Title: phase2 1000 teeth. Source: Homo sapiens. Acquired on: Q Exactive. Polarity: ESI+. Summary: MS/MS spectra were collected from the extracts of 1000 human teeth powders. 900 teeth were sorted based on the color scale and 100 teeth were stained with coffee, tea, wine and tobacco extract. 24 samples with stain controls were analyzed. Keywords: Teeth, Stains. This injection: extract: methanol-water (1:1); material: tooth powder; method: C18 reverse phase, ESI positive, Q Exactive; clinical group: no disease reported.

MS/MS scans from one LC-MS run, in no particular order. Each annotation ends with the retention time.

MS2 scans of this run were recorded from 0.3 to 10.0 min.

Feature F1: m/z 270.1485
[197.1197, 1];[198.1274, 1];[210.0912, 2] [C14H12NO+ (C3H8O lost)];[212.1434, 1];[214.1590, 9] [C15H20N+ (C2O2 lost)];[227.0941, 11] [C14H13NO2+•];[242.1175, 25] [C15H16NO2+ (C2H4 lost)];[255.1252, 26] [C16H17NO2+•];[270.1486, 100] [precursor]
Annotation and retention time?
Likely formula C17H19NO2 ([M+H]+, ion C17H20NO2+). Estimated probability 0.77. Retention time: 5.6 min.
Chance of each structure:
ethyl 3-[4-(dimethylamino)phenyl]benzoate, CCOC(=O)c1cccc(-c2ccc(N(C)C)cc2)c1 as [M+H]+, p=0.21
ethyl 4-[4-(dimethylamino)phenyl]benzoate, CCOC(=O)c1ccc(-c2ccc(N(C)C)cc2)cc1 as [M+H]+, p=0.06
(4-ethoxycarbonylphenyl)-dimethyl-phenylazanium, CCOC(=O)c1ccc([N+](C)(C)c2ccccc2)cc1 as [M]+, p=0.04
none of these, p=0.69

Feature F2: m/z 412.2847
[178.0864, 26] [C10H12NO2+];[206.1178, 100] [C12H16NO2+];[356.2228, 9] [C22H30NO3+ (C4H8 lost)];[412.2822, 59] [precursor]
Annotation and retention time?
Likely formula C26H37NO3 ([M+H]+, ion C26H38NO3+). Likely class: Benzene and substituted derivatives. Estimated probability 0.99. Retention time: 6.6 min.

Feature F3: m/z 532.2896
[113.0597, 100] [C6H9O2+];[131.0703, 64] [C6H11O3+];[135.0439, 5] [C8H7O2+];[135.0804, 4] [C9H11O+];[143.0703, 13] [C7H11O3+];[145.0858, 9] [C7H13O3+];[173.0961, 11] [C12H13O+];[175.0960, 5] [C8H15O4+];[179.1067, 7] [C11H15O2+];[247.1328, 7] [C15H19O3+];[265.1433, 14] [C15H21O4+];[279.1583, 3];[291.1579, 7] [C17H23O4+]
Which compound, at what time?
Likely formula C29H38O8 ([M+NH4]+, ion C29H42NO8+). Likely class: Benzene and substituted derivatives. Estimated probability 0.92. Retention time: 5.3 min.

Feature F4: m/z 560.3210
[89.0598, 17];[99.0805, 40] [C6H11O+];[101.0598, 8] [C5H9O2+];[113.0597, 66] [C6H9O2+];[115.0391, 27] [C5H7O3+];[121.0650, 6] [C8H9O+];[127.0754, 87] [C7H11O2+];[133.0860, 6];[135.0807, 13] [C9H11O+];[145.0858, 12] [C7H13O3+];[153.0916, 8] [C9H13O2+];[161.0962, 25] [C11H13O+];[165.0912, 5] [C10H13O2+];[171.1017, 100] [C9H15O3+];[179.1067, 24] [C11H15O2+];[227.1278, 5] [C12H19O4+];[247.1324, 14] [C15H19O3+];[249.1121, 18] [C14H17O4+];[279.1587, 60] [C16H23O4+];[305.1743, 8] [C18H25O4+];[305.2472, 4] [C20H33O2+];[507.3697, 6]
What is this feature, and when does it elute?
Likely formula C31H42O8 ([M+NH4]+, ion C31H46NO8+). Estimated probability 0.97. Retention time: 5.7 min.

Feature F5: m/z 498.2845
[97.0649, 5] [C6H9O+];[113.0597, 100] [C6H9O2+];[141.0910, 58] [C8H13O2+];[161.0962, 17] [C11H13O+];[330.2054, 5] [C20H28NO3+];[442.2176, 8];[498.2812, 41] [precursor]
Which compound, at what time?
Likely formula C29H36O6 ([M+NH4]+, ion C29H40NO6+). Likely class: Benzene and substituted derivatives. Estimated probability 0.95. Retention time: 6.4 min.

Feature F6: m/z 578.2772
[89.0420, 45] [C4H9S+];[113.0596, 4] [C6H9O2+];[135.0804, 10] [C9H11O+];[143.0703, 100] [C7H11O3+];[173.0962, 26] [C12H13O+];[191.0737, 12] [C8H15O3S+];[191.1065, 5] [C12H15O2+];[209.1172, 13] [C12H17O3+];[277.1431, 27] [C16H21O4+];[325.1465, 3]
Annotation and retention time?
Likely formula C30H40O8S ([M+NH4]+, ion C30H44NO8S+). Likely class: Benzene and substituted derivatives. Estimated probability 0.97. Retention time: 5.3 min.
Chance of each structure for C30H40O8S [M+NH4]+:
C=C(C)C(=O)OCC(O)COc1ccc(C(C)(C)c2ccc(OCC(O)COC(=O)C(C)(C)SC)cc2)cc1 (in silico), p=0.12
none of these, p=0.88

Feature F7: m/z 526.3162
[97.1012, 47] [C7H13+];[113.0598, 100] [C6H9O2+];[125.0962, 20] [C8H13O+];[143.1067, 28] [C8H15O2+];[161.0963, 68] [C11H13O+];[169.1218, 3];[179.1066, 4];[233.1168, 9] [C14H17O3+];[509.2889, 17] [C31H41O6+ (NH3 lost)]
Which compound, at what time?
Likely formula C31H40O6 ([M+NH4]+, ion C31H44NO6+). Estimated probability 0.99. Retention time: 6.7 min.

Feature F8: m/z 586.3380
[97.1013, 22] [C7H13+];[113.0599, 10] [C6H9O2+];[125.0962, 6] [C8H13O+];[135.0807, 10] [C9H11O+];[143.0704, 100] [C7H11O3+];[143.1068, 69] [C8H15O2+];[161.0961, 17] [C11H13O+];[173.0961, 25] [C12H13O+];[191.1068, 20] [C12H15O2+];[209.1177, 4] [C12H17O3+];[277.1436, 12] [C16H21O4+]
Identity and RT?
Likely formula C33H44O8 ([M+NH4]+, ion C33H48NO8+). Estimated probability 0.98. Retention time: 5.7 min.

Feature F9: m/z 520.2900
[101.0597, 11] [C5H9O2+];[113.0596, 100] [C6H9O2+];[131.0702, 7] [C6H11O3+];[135.0803, 22] [C9H11O+];[145.0859, 43] [C7H13O3+];[161.0960, 4] [C11H13O+];[179.1065, 4];[203.1065, 5] [C13H15O2+];[219.1380, 3];[229.1222, 5] [C15H17O2+];[247.1327, 29] [C15H19O3+];[251.1275, 5] [C14H19O4+];[265.1432, 51] [C15H21O4+];[279.1586, 39] [C16H23O4+]
Identity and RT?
Likely formula C28H38O8 ([M+NH4]+, ion C28H42NO8+). Likely class: Benzene and substituted derivatives. Estimated probability 0.98. Retention time: 5.1 min.

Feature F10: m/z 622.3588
[89.0597, 4];[101.0598, 30] [C5H9O2+];[113.0598, 100] [C6H9O2+];[135.0443, 3];[135.0805, 17] [C9H11O+];[143.0704, 8] [C7H11O3+];[145.0861, 55] [C7H13O3+];[147.0804, 6] [C10H11O+];[161.0963, 16] [C11H13O+];[173.0963, 9] [C12H13O+];[189.0910, 3];[203.1067, 7] [C13H15O2+];[205.1225, 7] [C13H17O2+];[229.1225, 34] [C15H17O2+];[233.1176, 5] [C14H17O3+];[247.1329, 9] [C15H19O3+];[279.1590, 52] [C16H23O4+];[291.1591, 27] [C17H23O4+];[323.1854, 64] [C18H27O5+];[335.1859, 4];[367.2116, 8] [C20H31O6+];[541.2789, 3];[573.3053, 9] [C32H45O9+ (CH7NO lost)]
Identity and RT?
Likely formula C33H48O10 ([M+NH4]+, ion C33H52NO10+). Estimated probability 0.99. Retention time: 5.7 min.

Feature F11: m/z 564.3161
[101.0598, 21] [C5H9O2+];[113.0597, 100] [C6H9O2+];[131.0704, 5] [C6H11O3+];[135.0804, 24] [C9H11O+];[145.0860, 30] [C7H13O3+];[161.0962, 7] [C11H13O+];[175.0966, 17] [C8H15O4+];[179.1068, 12] [C11H15O2+];[203.1067, 7] [C13H15O2+];[219.1381, 3];[229.1223, 20] [C15H17O2+];[247.1329, 23] [C15H19O3+];[265.1433, 9] [C15H21O4+];[279.1589, 97] [C16H23O4+];[291.1588, 16] [C17H23O4+];[309.1692, 26] [C17H25O5+];[529.2799, 8] [C30H41O8+ (H2O + NH3 lost)]
Identity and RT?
Likely formula C30H42O9 ([M+NH4]+, ion C30H46NO9+). Estimated probability 0.99. Retention time: 5.1 min.

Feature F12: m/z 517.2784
[89.0598, 4];[101.0600, 5] [C5H9O2+];[113.0598, 100] [C6H9O2+];[114.0637, 21];[115.0751, 6] [C6H11O2+];[133.0863, 4];[135.0805, 3];[145.0860, 45] [C7H13O3+];[159.0655, 6] [C7H11O4+];[247.1331, 12] [C15H19O3+];[279.1595, 25] [C16H23O4+];[503.0846, 4]
What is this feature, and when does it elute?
The ion is C29H41O8+. Another ion of the same compound would help confirm this. Estimated probability 0.93. Retention time: 5.8 min.

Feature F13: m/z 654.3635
[81.0700, 9] [C6H9+];[109.1012, 12] [C8H13+];[113.0597, 100] [C6H9O2+];[123.1168, 46] [C9H15+];[129.0546, 6] [C6H9O3+];[133.1013, 6] [C10H13+];[151.1118, 21] [C10H15O+];[179.1069, 4];[207.1381, 6] [C13H19O2+];[225.1487, 18] [C13H21O3+];[235.1331, 4] [C14H19O3+];[247.1333, 6] [C15H19O3+];[297.1691, 4];[413.2321, 3];[619.3268, 74] [C37H47O8+ (H2O + NH3 lost)]
Annotation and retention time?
Likely formula C37H48O9 ([M+NH4]+, ion C37H52NO9+). Estimated probability 0.96. Retention time: 6.2 min.

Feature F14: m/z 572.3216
[88.0757, 7];[89.0598, 33];[90.0632, 6];[113.0597, 100] [C6H9O2+];[133.0861, 20];[134.0895, 6];[135.0805, 6] [C9H11O+];[135.0900, 3];[161.0962, 5] [C11H13O+];[177.1121, 5];[178.1163, 4];[181.0972, 20];[182.1009, 12];[183.1021, 5];[220.1777, 4];[237.1602, 9];[238.1624, 12];[239.1664, 4];[291.1589, 61] [C17H23O4+];[330.1524, 7];[331.1562, 5];[373.2339, 7];[386.2145, 5];[387.2184, 9] [C23H31O5+];[442.2778, 11] [C23H40NO7+];[443.2811, 16] [C27H39O5+];[572.3216, 6] [precursor]
What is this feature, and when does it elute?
Likely formula C32H42O8 ([M+NH4]+, ion C32H46NO8+). Likely class: Benzene and substituted derivatives. Estimated probability 0.95. Retention time: 6.0 min.

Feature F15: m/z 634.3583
[81.0701, 7] [C6H9+];[85.0649, 13] [C5H9O+];[101.0598, 23] [C5H9O2+];[109.0649, 9] [C7H9O+];[113.0597, 100] [C6H9O2+];[114.0631, 12];[135.0804, 8] [C9H11O+];[141.0910, 27] [C8H13O2+];[145.0860, 33] [C7H13O3+];[149.0964, 4] [C10H13O+];[153.0912, 7] [C9H13O2+];[161.0962, 96] [C11H13O+];[169.0862, 10] [C9H13O3+];[193.1222, 6] [C12H17O2+];[199.0965, 49] [C10H15O4+];[201.1122, 19] [C10H17O4+];[247.1333, 9] [C15H19O3+];[279.1589, 38] [C16H23O4+];[293.1742, 12] [C17H25O4+];[333.1696, 19] [C19H25O5+];[347.1844, 5] [C20H27O5+];[585.3057, 32] [C33H45O9+ (CH7NO lost)]
Annotation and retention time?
Likely formula C34H48O10 ([M+NH4]+, ion C34H52NO10+). Likely class: Benzene and substituted derivatives. Estimated probability 0.99. Retention time: 6.1 min.

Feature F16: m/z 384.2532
[109.1013, 4];[164.0708, 8] [C9H10NO2+];[177.1277, 7] [C12H17O+];[192.1019, 92] [C11H14NO2+];[205.1587, 100] [C14H21O+];[384.2507, 17] [precursor]
What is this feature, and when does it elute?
Likely formula C24H33NO3 ([M+H]+, ion C24H34NO3+). Estimated probability 0.92. Retention time: 6.3 min.

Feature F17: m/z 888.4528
[135.0805, 29] [C9H11O+];[143.0704, 100] [C7H11O3+];[173.0963, 26] [C12H13O+];[191.1068, 5] [C12H15O2+];[209.1174, 31] [C12H17O3+];[259.1324, 4];[277.1434, 22] [C16H21O4+];[635.3224, 5] [C37H47O9+]
Which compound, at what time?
Likely formula C50H62O13 ([M+NH4]+, ion C50H66NO13+). Likely class: Benzene and substituted derivatives. Estimated probability 0.90. Retention time: 5.6 min.
Chance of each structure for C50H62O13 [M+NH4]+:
C=C(C)C(=O)OCC(O)COc1ccc(C(C)(C)c2ccc(OCC(O)COCC(O)COc3ccc(C(C)(C)c4ccc(OCC(O)COC(=O)C(=C)C)cc4)cc3)cc2)cc1 (in silico), p=0.16
CC=CC(=O)OCC(O)COc1ccc(C(C)(C)c2ccc(OCC(O)COCC(O)COc3ccc(C(C)(C)c4ccc(OCC(O)COC(=O)C=CC)cc4)cc3)cc2)cc1 (in silico), p=0.05
none of these, p=0.79

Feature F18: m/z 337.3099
[81.0701, 31] [C6H9+];[83.0856, 20] [C6H11+];[85.1013, 35] [C6H13+];[93.0700, 14] [C7H9+];[95.0856, 100] [C7H11+];[97.1014, 28] [C7H13+];[99.0804, 21] [C6H11O+];[107.0856, 21] [C8H11+];[109.1013, 53] [C8H13+];[111.0805, 30] [C7H11O+];[111.1171, 17] [C8H15+];[113.0962, 18] [C7H13O+];[121.1013, 27] [C9H13+];[123.1168, 36] [C9H15+];[133.1012, 8] [C10H13+];[135.1167, 18] [C10H15+];[137.0963, 15] [C9H13O+];[137.1329, 14] [C10H17+];[149.1326, 8] [C11H17+];[151.1120, 7] [C10H15O+];[155.1069, 37] [C9H15O2+];[163.1483, 10] [C12H19+];[261.2578, 50] [C19H33+ (C3H8O2 lost)];[279.2682, 39] [C19H35O+ (C3H6O lost)];[295.2998, 36] [C20H39O+ (C2H2O lost)];[301.2893, 18] [C22H37+ (2 H2O lost)];[319.3003, 8] [C22H39O+ (H2O lost)];[337.3095, 25] [precursor]
What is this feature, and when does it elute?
The ion is C22H41O2+. Estimated probability 0.99. Retention time: 6.9 min.

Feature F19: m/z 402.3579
[81.0701, 5] [C6H9+];[83.0857, 7] [C6H11+];[85.1014, 12] [C6H13+];[95.0856, 8] [C7H11+];[97.1013, 8] [C7H13+];[99.0806, 12] [C6H11O+];[107.0856, 7] [C8H11+];[109.1012, 13] [C8H13+];[111.0807, 8] [C7H11O+];[111.1170, 5] [C8H15+];[113.0599, 6] [C6H9O2+];[121.1012, 10] [C9H13+];[123.1170, 4] [C9H15+];[125.0962, 26] [C8H13O+];[135.1171, 4];[153.0913, 10] [C9H13O2+];[167.1069, 5] [C10H15O2+];[171.1017, 100] [C9H15O3+];[261.2577, 18];[279.2682, 14];[289.2898, 5] [C21H37+];[307.2995, 26] [C21H39O+ (C2H9NO3 lost)];[317.2833, 6] [C22H37O+ (CH11NO3 lost)];[335.2946, 49] [C22H39O2+ (CH9NO2 lost)];[353.3055, 56] [C22H41O3+ (CH7NO lost)]
Annotation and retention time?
Likely formula C23H44O4 ([M+NH4]+, ion C23H48NO4+). Estimated probability 0.99. Retention time: 6.6 min.

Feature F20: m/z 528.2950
[113.0597, 100] [C6H9O2+];[127.0754, 64] [C7H11O2+];[247.1331, 6] [C15H19O3+];[263.0467, 8];[291.1587, 7] [C17H23O4+];[319.1095, 16];[375.1722, 40];[431.2350, 16];[482.2802, 3];[487.2978, 5]
Which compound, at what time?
Likely formula C30H38O7 ([M+NH4]+, ion C30H42NO7+). Likely class: Benzene and substituted derivatives. Estimated probability 0.99. Retention time: 6.0 min.

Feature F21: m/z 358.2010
[95.0858, 5] [C7H11+];[97.0649, 13] [C6H9O+];[107.0855, 6] [C8H11+];[109.1012, 6] [C8H13+];[121.1011, 5] [C9H13+];[135.0439, 3];[135.1170, 10] [C10H15+];[150.0550, 34] [C8H8NO2+];[153.1271, 6] [C10H17O+];[178.0863, 100] [C10H12NO2+];[181.1219, 5] [C11H17O2+];[192.1023, 4];[244.0968, 14] [C14H14NO3+];[300.1958, 4];[312.1598, 12] [C19H22NO3+ (C2H6O lost)];[330.2072, 3];[358.2015, 99] [precursor]
Which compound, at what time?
The ion is C21H28NO4+. Estimated probability 1.00. Retention time: 5.6 min.

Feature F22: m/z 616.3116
[87.0442, 6] [C4H7O2+];[111.0437, 3];[113.0597, 61] [C6H9O2+];[135.0802, 8] [C9H11O+];[143.0703, 100] [C7H11O3+];[173.0961, 38] [C12H13O+];[191.1068, 5] [C12H15O2+];[197.0807, 8] [C10H13O4+];[209.1177, 8] [C12H17O3+];[215.0918, 15] [C10H15O5+];[229.1068, 6] [C11H17O5+];[247.1324, 6] [C15H19O3+];[259.1324, 9] [C16H19O3+];[277.1436, 15] [C16H21O4+];[495.2364, 7] [C29H35O7+];[581.2793, 5]
Annotation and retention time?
Likely formula C33H42O10 ([M+NH4]+, ion C33H46NO10+). Likely class: Benzene and substituted derivatives. Estimated probability 0.93. Retention time: 5.3 min.
